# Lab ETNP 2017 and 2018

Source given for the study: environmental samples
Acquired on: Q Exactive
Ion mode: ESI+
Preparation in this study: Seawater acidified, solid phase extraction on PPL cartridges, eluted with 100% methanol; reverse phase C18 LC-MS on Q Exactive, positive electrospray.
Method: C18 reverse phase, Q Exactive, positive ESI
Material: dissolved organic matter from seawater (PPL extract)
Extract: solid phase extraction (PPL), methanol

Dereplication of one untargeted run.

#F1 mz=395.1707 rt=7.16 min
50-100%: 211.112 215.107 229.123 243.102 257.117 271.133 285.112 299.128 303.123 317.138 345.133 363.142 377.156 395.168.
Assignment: Likely formula C20H26O8 ([M+H]+, ion C20H27O8+).
Annotated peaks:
  211.112: C15H15O+ loss of C5H12O7
  215.107: C14H15O2+ loss of C6H12O6
  229.123: C15H17O2+ loss of C5H10O6
  243.102: C15H15O3+ loss of C5H12O5
  257.117: C16H17O3+ loss of C4H10O5
  271.133: C17H19O3+ loss of C3H8O5
  285.112: C17H17O4+ loss of C3H10O4
  299.128: C18H19O4+ loss of C2H8O4
  303.123: C17H19O5+ loss of C3H8O3
  317.138: C18H21O5+ loss of C2H6O3
  345.133: C19H21O6+ loss of CH6O2
  395.168: C20H27O8+ (precursor)

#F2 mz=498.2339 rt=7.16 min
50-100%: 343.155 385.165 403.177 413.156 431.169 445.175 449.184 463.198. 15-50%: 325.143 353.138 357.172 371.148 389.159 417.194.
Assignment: The ion is C24H36NO10+.
Annotated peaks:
  353.138: C21H21O5+ loss of C3H15NO5
  357.172: C21H25O5+ loss of C3H11NO5
  371.148: C21H23O6+ loss of C3H13NO4
  385.165: C22H25O6+ loss of C2H11NO4
  389.159: C21H25O7+ loss of C3H11NO3
  403.177: C22H27O7+ loss of C2H9NO3
  431.169: C23H27O8+ loss of CH9NO2
  463.198: C24H31O9+ loss of H2O + NH3

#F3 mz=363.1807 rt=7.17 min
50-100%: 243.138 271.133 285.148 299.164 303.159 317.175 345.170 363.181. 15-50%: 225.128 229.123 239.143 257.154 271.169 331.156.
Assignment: The ion is C20H27O6+.
Annotated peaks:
  225.128: C16H17O+ loss of C4H10O5
  229.123: C15H17O2+ loss of C5H10O4
  239.143: C17H19O+ loss of C3H8O5
  243.138: C16H19O2+ loss of C4H8O4
  257.154: C17H21O2+ loss of C3H6O4
  271.133: C17H19O3+ loss of C3H8O3
  271.169: C18H23O2+ loss of C2H4O4
  285.148: C18H21O3+ loss of C2H6O3
  299.164: C19H23O3+ loss of CH2O2 + H2O
  303.159: C18H23O4+ loss of C2H4O2
  317.175: C19H25O4+ loss of CH2O2
  331.156: C19H23O5+ loss of CH4O
  345.170: C20H25O5+ loss of H2O
  363.181: C20H27O6+ (precursor)

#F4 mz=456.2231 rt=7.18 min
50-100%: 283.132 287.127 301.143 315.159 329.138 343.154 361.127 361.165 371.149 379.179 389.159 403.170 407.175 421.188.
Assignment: Likely formula C22H30O9 ([M+NH4]+, ion C22H34NO9+).
Annotated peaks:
  315.159: C19H23O4+ loss of C3H11NO5
  329.138: C19H21O5+ loss of C3H13NO4
  343.154: C20H23O5+ loss of C2H11NO4
  361.127: C19H21O7+ loss of C3H13NO2
  361.165: C20H25O6+ loss of C2H9NO3
  371.149: C21H23O6+ loss of CH11NO3
  389.159: C21H25O7+ loss of CH9NO2
  421.188: C22H29O8+ loss of H2O + NH3

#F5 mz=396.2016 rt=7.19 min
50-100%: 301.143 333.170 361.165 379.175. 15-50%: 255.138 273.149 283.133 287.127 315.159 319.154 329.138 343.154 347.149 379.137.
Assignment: Likely formula C20H26O7 ([M+NH4]+, ion C20H30NO7+).
Annotated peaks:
  255.138: C17H19O2+ loss of C3H11NO5
  273.149: C17H21O3+ loss of C3H9NO4
  283.133: C18H19O3+ loss of C2H11NO4
  287.127: C17H19O4+ loss of C3H11NO3
  301.143: C18H21O4+ loss of C2H9NO3
  315.159: C19H23O4+ loss of CH7NO3
  319.154: C18H23O5+ loss of C2H7NO2
  329.138: C19H21O5+ loss of CH9NO2
  333.170: C19H25O5+ loss of CH5NO2
  343.154: C20H23O5+ loss of 2 H2O + NH3
  347.149: C19H23O6+ loss of CH7NO
  361.165: C20H25O6+ loss of H2O + NH3
  379.175: C20H27O7+ loss of NH3
